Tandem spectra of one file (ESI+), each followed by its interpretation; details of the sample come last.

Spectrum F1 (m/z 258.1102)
125.0000 | 100 "C2H6O4P+" / 184.0724 | 95 "C5H15NO4P+" / 104.1072 | 82 "C5H14NO+" / 166.0601 | 43 / 98.9846 | 37 "H4O4P+" / 132.1009 | 33 "C6H14NO2+" / 133.1033 | 20 / 110.0769 | 17 / 136.0605 | 17 / 105.1040 | 15 / 136.9244 | 15 / 168.9617 | 15 / 130.0836 | 15 / 217.0571 | 14 / 114.9651 | 14 / 258.1125 | 14 "precursor" / 182.9875 | 12 / 137.0439 | 12
Annotation: Ion formula C8H21NO6P+; adduct and structure open. Confidence 0.99. RT = 25 s

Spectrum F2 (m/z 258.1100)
124.9989 | 100 "C2H6O4P+" / 184.0733 | 62 "C5H15NO4P+" / 104.1076 | 51 "C5H14NO+" / 169.9875 | 24 / 146.0251 | 19 / 132.1022 | 17 "C6H14NO2+" / 166.0602 | 16 / 129.1021 | 16 / 172.9899 | 14 / 122.0776 | 14 / 148.0329 | 13 / 105.1092 | 12 / 158.9769 | 12 / 120.0917 | 12 / 125.9998 | 12 / 217.0630 | 12 / 111.0428 | 11 "C6H7O2+" / 140.0674 | 11
Annotation: Ion formula C8H21NO6P+; adduct and structure open. Confidence 0.92. RT = 27 s

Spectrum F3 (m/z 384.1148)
252.0719 | 100 "C9H10N5O4+ (piece *n1cnc2c(NC(CC(=O)O)C(=O)O)ncnc21)" / 162.0768 | 34 / 136.0610 | 20 / 192.0516 | 20 / 188.0563 | 19 / 234.0618 | 15 / 206.0671 | 12 / 253.0743 | 12 / 384.1139 | 5 "precursor" / 189.0572 | 3 / 148.0602 | 3 / 193.0558 | 3 / 235.0652 | 2
Annotation: [M+H]+, C14H17N5O8, O=C(O)CC(Nc1ncnc2c1ncn2C1OC(CO)C(O)C1O)C(=O)O, S-N6-succinyladenosine [level 2]. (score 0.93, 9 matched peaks). RT = 34 s

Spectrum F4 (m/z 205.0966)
118.0650 | 100 "C8H8N+ (piece *c1c[nH]c2ccccc12)" / 146.0597 | 97 "C9H8NO+" / 143.0728 | 62 / 144.0801 | 38 "C10H10N+" / 132.0810 | 32 "C9H10N+ (piece *Cc1c[nH]c2ccccc12)" / 115.0544 | 27 "C9H7+" / 142.0645 | 25 "C10H8N+" / 170.0593 | 21 "C11H8NO+" / 117.0586 | 21 / 130.0649 | 18 "C9H8N+ indolylmethyl (quinolinium)" / 188.0689 | 17 "C11H10NO2+" / 159.0911 | 12 "C10H11N2+ tryptophan immonium" / 147.0625 | 11 / 119.0681 | 9 / 91.0520 | 6 / 116.0572 | 4 / 127.0543 | 4 "C10H7+" / 171.0636 | 4
Annotation: Neutral formula C11H12N2O2 ([M+H]+); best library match Tryptophan, SMILES NC(Cc1c[nH]c2ccccc12)C(=O)O. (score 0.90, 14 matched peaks). RT = 54 s

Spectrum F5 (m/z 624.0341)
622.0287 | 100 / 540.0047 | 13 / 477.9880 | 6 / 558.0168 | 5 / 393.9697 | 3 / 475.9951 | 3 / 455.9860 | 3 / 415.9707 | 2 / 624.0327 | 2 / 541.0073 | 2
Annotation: Unknown. RT = 57 s

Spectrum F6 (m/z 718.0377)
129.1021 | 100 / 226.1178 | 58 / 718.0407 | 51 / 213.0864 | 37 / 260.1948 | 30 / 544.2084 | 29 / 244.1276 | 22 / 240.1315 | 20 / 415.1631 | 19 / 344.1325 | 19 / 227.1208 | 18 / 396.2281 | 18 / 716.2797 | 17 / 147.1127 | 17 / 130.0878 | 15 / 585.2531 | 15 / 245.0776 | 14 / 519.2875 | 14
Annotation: Unknown. RT = 229 s

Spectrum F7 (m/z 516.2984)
462.2655 | 100 "C26H40NO4S+" / 126.0216 | 94 "C2H8NO3S+" / 337.2516 | 79 "C24H33O+" / 355.2633 | 47 / 319.2405 | 34 "C24H31+" / 208.0624 | 33 "C7H14NO4S+" / 480.2761 | 32 "C26H42NO5S+" / 463.2690 | 30 / 161.1318 | 29 "C12H17+" / 159.1166 | 28 "C12H15+" / 199.1477 | 22 "C15H19+" / 213.1620 | 21 "C16H21+" / 173.1315 | 20 "C13H17+" / 338.2540 | 20 / 185.1320 | 18 "C14H17+" / 147.1172 | 17 "C11H15+" / 175.1471 | 15 "C13H19+" / 481.2796 | 15
Annotation: C26H46NO7S+; most likely C26H45NO7S as [M+H]+. No structure assigned. Class: Steroids and steroid derivatives. Confidence 0.98. RT = 303 s.
Chance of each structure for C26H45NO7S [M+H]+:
- taurohyocholic acid, CC(CCC(=O)NCCS(=O)(=O)O)C1CCC2C3C(O)C(O)C4CC(O)CCC4(C)C3CCC12C: 0.30
- CC(CCC(=O)NCCS(=O)(=O)O)C1CCC2C3(O)CCC4CC(O)CCC4(C)C3CC(O)C12C: 0.05
- CC(CCC(=O)NCCS(=O)(=O)O)C1CCC2C3CC(O)C4CC(O)CCC4(C)C3CC(O)C12C: 0.03
- not listed: 0.62

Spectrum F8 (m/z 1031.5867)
480.2764 | 100 / 481.2805 | 35 / 462.2668 | 34 / 498.2903 | 12 / 355.2649 | 10 / 463.2701 | 10 / 337.2503 | 9 / 482.2757 | 8 / 126.0210 | 6 "C2H8NO3S+" / 516.2994 | 6 / 464.2700 | 3 / 356.2674 | 3 / 338.2606 | 3 / 450.2755 | 3 / 1031.5778 | 3 "precursor" / 499.2974 | 3 / 483.2751 | 2 / 148.0050 | 2
Annotation: Ion formula C52H91N2O14S2+; adduct and structure open. Class: Steroids and steroid derivatives. Confidence 1.00. RT = 307 s.
Chance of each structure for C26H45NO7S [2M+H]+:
- taurohyocholic acid, CC(CCC(=O)NCCS(=O)(=O)O)C1CCC2C3C(O)C(O)C4CC(O)CCC4(C)C3CCC12C: 0.30
- not listed: 0.70

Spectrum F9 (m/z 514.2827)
335.2356 | 100 "C24H31O+" / 126.0219 | 82 "C2H8NO3S+" / 353.2465 | 46 "C24H33O2+" / 336.2400 | 41 / 460.2500 | 39 "C26H38NO4S+" / 478.2618 | 38 "C26H40NO5S+" / 227.1418 | 36 "C16H19O+" / 337.2510 | 35 "C24H33O+" / 462.2650 | 34 / 317.2258 | 32 "C24H29+" / 208.0625 | 26 "C7H14NO4S+" / 199.1475 | 23 "C15H19+" / 355.2611 | 22 "C24H35O2+" / 480.2777 | 20 / 496.2727 | 20 "C26H42NO6S+" / 253.1560 | 20 / 461.2534 | 17 / 319.2419 | 17 "C24H31+"
Annotation: C26H44NO7S+; most likely C26H43NO7S as [M+H]+. No structure assigned. Confidence 0.92. RT = 314 s.
Chance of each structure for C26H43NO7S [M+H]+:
- 7-oxo-taurodeoxycholate, CC(CCC(=O)NCCS(=O)(=O)O)C1CCC2C3C(=O)CC4CC(O)CCC4(C)C3CC(O)C12C: 0.49
- CC(CCC(=O)NCCS(=O)(=O)O)C1CCC23C4C(CC(O)C12C)C1(C)CCC(O)CC1CC43O: 0.03
- not listed: 0.48

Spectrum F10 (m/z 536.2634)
148.0031 | 100 / 411.2497 | 66 / 518.2496 | 27 "C26H41NNaO6S+" / 393.2438 | 18 / 412.2504 | 17 / 502.2574 | 17 / 520.2668 | 15 / 536.2615 | 14 "precursor" / 484.2465 | 10 / 534.2172 | 8 / 413.2638 | 7 "C24H38NaO4+" / 519.2557 | 6 / 480.2757 | 6 / 394.2382 | 6 / 150.0030 | 6 "C3H4NO6+" / 503.2612 | 5 / 500.2419 | 5 / 521.2700 | 5
Annotation: Ion formula C26H43NNaO7S+; adduct and structure open. Confidence 0.94. RT = 316 s

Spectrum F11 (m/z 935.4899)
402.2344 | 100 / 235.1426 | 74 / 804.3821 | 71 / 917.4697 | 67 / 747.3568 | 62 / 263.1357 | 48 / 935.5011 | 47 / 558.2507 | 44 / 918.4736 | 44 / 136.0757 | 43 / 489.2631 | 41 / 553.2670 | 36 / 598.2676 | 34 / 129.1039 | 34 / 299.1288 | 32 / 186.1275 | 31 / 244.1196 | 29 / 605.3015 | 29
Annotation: Unassigned. RT = 317 s

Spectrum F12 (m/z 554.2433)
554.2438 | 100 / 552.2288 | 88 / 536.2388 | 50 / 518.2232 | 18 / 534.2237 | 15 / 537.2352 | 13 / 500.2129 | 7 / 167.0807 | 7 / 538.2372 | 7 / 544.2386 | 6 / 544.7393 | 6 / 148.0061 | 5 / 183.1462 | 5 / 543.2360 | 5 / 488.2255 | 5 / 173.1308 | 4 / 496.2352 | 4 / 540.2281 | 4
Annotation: No annotation. RT = 318 s

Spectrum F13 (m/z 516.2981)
126.0219 | 100 "C2H8NO3S+" / 337.2518 | 95 "C24H33O+" / 335.2374 | 58 / 462.2670 | 55 "C26H40NO4S+" / 208.0659 | 41 / 355.2620 | 34 "C24H35O2+" / 338.2559 | 25 / 213.1619 | 25 "C16H21+" / 159.1145 | 24 / 353.2459 | 23 / 161.1346 | 21 "C9H21S+" / 356.2576 | 19 / 239.1801 | 19 / 460.2515 | 19 / 480.2750 | 18 "C26H42NO5S+" / 175.1488 | 18 "C13H19+" / 173.1301 | 17 / 463.2720 | 17
Annotation: Level 3: C26H45NO7S | [M+H]+ | taurohyocholic acid or isomer | CC(CCC(=O)NCCS(=O)(=O)O)C1CCC2C3C(O)C(O)C4CC(O)CCC4(C)C3CCC12C. RT = 328 s

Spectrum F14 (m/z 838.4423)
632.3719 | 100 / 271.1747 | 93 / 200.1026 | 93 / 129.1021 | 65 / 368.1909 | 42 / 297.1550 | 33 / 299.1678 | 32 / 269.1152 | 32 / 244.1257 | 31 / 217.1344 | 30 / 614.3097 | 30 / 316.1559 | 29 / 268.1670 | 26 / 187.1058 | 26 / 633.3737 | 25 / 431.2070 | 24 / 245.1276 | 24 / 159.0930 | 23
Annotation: Not annotated. RT = 338 s

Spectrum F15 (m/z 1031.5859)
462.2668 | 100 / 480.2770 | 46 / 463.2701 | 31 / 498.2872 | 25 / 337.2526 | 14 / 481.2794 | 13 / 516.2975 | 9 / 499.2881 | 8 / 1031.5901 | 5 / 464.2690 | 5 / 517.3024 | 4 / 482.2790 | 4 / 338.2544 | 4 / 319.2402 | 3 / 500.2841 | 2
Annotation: Ion formula C52H91N2O14S2+; adduct and structure open. Class: Steroids and steroid derivatives. Confidence 1.00. RT = 344 s.
Chance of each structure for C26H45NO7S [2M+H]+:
- Taurocholic acid, CC(CCC(=O)NCCS(=O)(=O)O)C1CCC2C3C(O)CC4CC(O)CCC4(C)C3CC(O)C12C: 0.30
- CC1CC(O)CC2CC(O)C3C(CC(O)C4(C)C(C(C)CCC(=O)NCCS(=O)(=O)O)CCC34)C12: 0.03
- not listed: 0.67

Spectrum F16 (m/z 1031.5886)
462.2667 | 100 / 480.2758 | 60 / 498.2860 | 43 / 463.2670 | 31 / 481.2823 | 21 / 516.2906 | 20 / 337.2511 | 18 / 338.2548 | 13 "C16H36NO6+" / 554.2379 | 12 / 464.2599 | 9 / 499.2943 | 9 / 482.2746 | 9 / 560.2664 | 9 / 1031.5757 | 9 / 138.0530 | 8 / 395.2442 | 7 / 319.2368 | 7 "C19H31N2O2+" / 126.0208 | 7 "C2H8NO3S+"
Annotation: Ion formula C52H91N2O14S2+; adduct and structure open. Confidence 1.00. RT = 351 s

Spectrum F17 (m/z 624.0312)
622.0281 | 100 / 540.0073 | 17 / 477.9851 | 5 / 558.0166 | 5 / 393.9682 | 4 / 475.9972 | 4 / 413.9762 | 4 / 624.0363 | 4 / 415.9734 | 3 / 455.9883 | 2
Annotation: No annotation. RT = 365 s

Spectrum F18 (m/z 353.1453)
353.1447 | 100 "precursor" / 262.0895 | 46 / 185.0511 | 11 "C12H10P+" / 108.0122 | 8 / 263.0919 | 7 / 183.0354 | 7 "C12H8P+" / 261.0823 | 6 "C18H14P+" / 91.0536 | 6 / 184.0412 | 5 / 294.0799 | 3 / 107.0043 | 1 / 109.0145 | 1 / 186.0537 | 1 / 92.0568 | 1 / 202.0575 | 1
Annotation: Best structure, with high confidence: Benzyltriphenylphosphonium, c1ccc(C[P+](c2ccccc2)(c2ccccc2)c2ccccc2)cc1 (C25H22P, [M]+). Class: Benzene and substituted derivatives. Confidence 0.90. RT = 389 s.
Chance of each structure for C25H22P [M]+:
- Benzyltriphenylphosphonium, c1ccc(C[P+](c2ccccc2)(c2ccccc2)c2ccccc2)cc1: 0.90
- not listed: 0.10

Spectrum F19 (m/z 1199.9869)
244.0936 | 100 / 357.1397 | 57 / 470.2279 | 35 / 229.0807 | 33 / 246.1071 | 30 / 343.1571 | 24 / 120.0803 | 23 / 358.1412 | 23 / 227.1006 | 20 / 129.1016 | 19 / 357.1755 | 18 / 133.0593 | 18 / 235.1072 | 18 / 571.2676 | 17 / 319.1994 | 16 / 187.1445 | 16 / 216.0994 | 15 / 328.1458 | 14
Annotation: Not annotated. RT = 423 s

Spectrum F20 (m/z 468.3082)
184.0723 | 100 "C5H15NO4P+" / 104.1073 | 23 "C5H14NO+" / 185.0752 | 13 / 468.3057 | 11 "precursor" / 258.1101 | 10 "C8H21NO6P+" / 125.0006 | 9 "C2H6O4P+" / 95.1198 | 7 / 265.9900 | 7 / 317.9202 | 7 / 236.8803 | 7 / 152.9350 | 7 / 245.0048 | 6 / 313.3237 | 6 / 370.8741 | 6 / 228.9440 | 6 / 433.6798 | 6 / 338.3774 | 6 / 215.9939 | 6
Annotation: Fragments are those of a lysophosphatidylcholine. Mass fits LPC 14:0, C22H46NO7P, as [M+H]+. The spectrum gives chain length, not branching or attachment site. RT = 473 s

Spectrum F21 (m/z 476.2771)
335.2563 | 100 "C21H35O3+" / 336.2547 | 30 "C20H34NO3+" / 175.1447 | 26 / 337.2582 | 23 / 305.2702 | 20 "C17H37O4+" / 324.9064 | 20 / 357.3626 | 19 / 202.9612 | 19 / 360.0048 | 19 / 330.0168 | 18 / 338.3775 | 17 / 370.9969 | 17 / 200.9701 | 17 / 412.8890 | 17 / 258.9835 | 17 / 270.1152 | 17 / 329.9301 | 17 / 93.0763 | 16
Annotation: Lipid: LPE 18:3 (C23H42NO7P, [M+H]+). The chain is known only by its carbons and double bonds. RT = 482 s

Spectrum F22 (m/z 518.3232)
184.0728 | 100 "C5H15NO4P+" / 104.1062 | 24 "C5H14NO+" / 518.3204 | 18 "precursor" / 124.9990 | 7 "C2H6O4P+" / 258.1084 | 5 "C8H21NO6P+" / 500.3066 | 4 / 166.0618 | 3 / 185.0755 | 3 / 186.0762 | 3 / 335.2570 | 3
Annotation: Fragments are those of a lysophosphatidylcholine. Mass fits LPC 18:3, C26H48NO7P, as [M+H]+. RT = 484 s

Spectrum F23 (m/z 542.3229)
184.0729 | 100 "C5H15NO4P+" / 104.1067 | 21 "C5H14NO+" / 542.3190 | 15 "precursor" / 185.0716 | 8 / 481.2315 | 8 / 166.0617 | 7 "C5H13NO3P+" / 482.2349 | 5 / 124.9992 | 5 "C2H6O4P+" / 106.1116 | 4 / 524.3178 | 4 / 258.1143 | 3 / 540.2917 | 3 / 409.7127 | 3 / 366.6855 | 3 / 106.8818 | 3 / 298.2247 | 3 / 452.0235 | 3 / 319.0641 | 3
Annotation: Level 3: LPC 20:5 | C28H48NO7P | [M+H]+. RT = 489 s

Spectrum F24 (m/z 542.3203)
483.2469 | 100 "C23H41NaO7P+" / 184.0727 | 24 / 484.2509 | 23 / 104.1074 | 21 "C5H14NO+" / 146.9821 | 20 "C2H5NaO4P+" / 542.3187 | 20 "precursor" / 337.2719 | 15 / 485.2560 | 6 / 338.2734 | 4 / 125.0002 | 3 / 95.0824 | 2
Annotation: C26H50NNaO7P+; most likely C26H50NO7P as [M+Na]+. No structure assigned. Confidence 0.98. RT = 507 s

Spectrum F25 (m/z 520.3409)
184.0738 | 100 / 104.1075 | 16 "C5H14NO+" / 520.3384 | 13 "precursor" / 125.0002 | 6 "C2H6O4P+" / 185.0761 | 5 / 502.3263 | 3 / 337.2731 | 3 / 258.1099 | 2
Annotation: Lipid: LPC 18:2 (C26H50NO7P, [M+H]+). RT = 508 s

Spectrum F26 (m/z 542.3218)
483.2478 | 100 "C23H41NaO7P+" / 484.2510 | 29 / 104.1073 | 25 "C5H14NO+" / 146.9817 | 22 "C2H5NaO4P+" / 542.3206 | 15 / 337.2743 | 14 "C21H37O3+" / 184.0734 | 12 / 485.2515 | 8 / 439.2220 | 5 "C21H37NaO6P+" / 338.2754 | 3 / 502.3275 | 2 / 124.9988 | 2 / 105.1093 | 2
Annotation: C26H50NNaO7P+; most likely C26H50NO7P as [M+Na]+. No structure assigned. Class: Glycerophospholipids. Confidence 0.99. RT = 508 s

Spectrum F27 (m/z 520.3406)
184.0736 | 100 "C5H15NO4P+" / 104.1074 | 18 "C5H14NO+" / 520.3383 | 14 "precursor" / 124.9997 | 7 "C2H6O4P+" / 185.0758 | 5 / 502.3295 | 4 "C26H49NO6P+" / 337.2731 | 3 / 258.1097 | 2
Annotation: Fragments are those of a lysophosphatidylcholine. Mass fits LPC 18:2, C26H50NO7P, as [M+H]+. The chain is known only by its carbons and double bonds. RT = 510 s

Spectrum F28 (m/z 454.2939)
313.2734 | 100 "C19H37O3+" / 314.2762 | 23 / 282.2786 | 18 "C18H36NO+" / 283.2809 | 4 / 239.2358 | 4 / 98.9838 | 3 / 315.2799 | 3 / 155.0104 | 3 / 95.0852 | 3 / 216.0623 | 2 / 257.2472 | 2 / 393.2394 | 2 / 173.0202 | 2
Annotation: [M+H]+ of LPE 16:0, C21H44NO7P (rule-based lipid annotation). Branching and the place of the chain on the backbone are not determined. RT = 517 s

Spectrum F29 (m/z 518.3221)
459.2484 | 100 "C21H41NaO7P+" / 104.1075 | 34 "C5H14NO+" / 460.2523 | 26 / 313.2732 | 24 "C19H37O3+" / 146.9816 | 21 "C2H5NaO4P+" / 184.0725 | 17 / 518.3208 | 14 / 314.2772 | 5 / 478.3277 | 5 / 461.2536 | 4 / 105.1099 | 2 / 415.2204 | 2 / 449.1948 | 2
Annotation: [M+Na]+ of LPC 16:0, C24H50NO7P. Confidence 0.96. RT = 519 s

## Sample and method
Sample origin: Mus musculus
Instrument: maXis
Preparation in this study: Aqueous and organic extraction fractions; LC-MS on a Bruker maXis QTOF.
Sample: extract: aqueous
Title: Mouse dataset
Tags: Mouse
Accession: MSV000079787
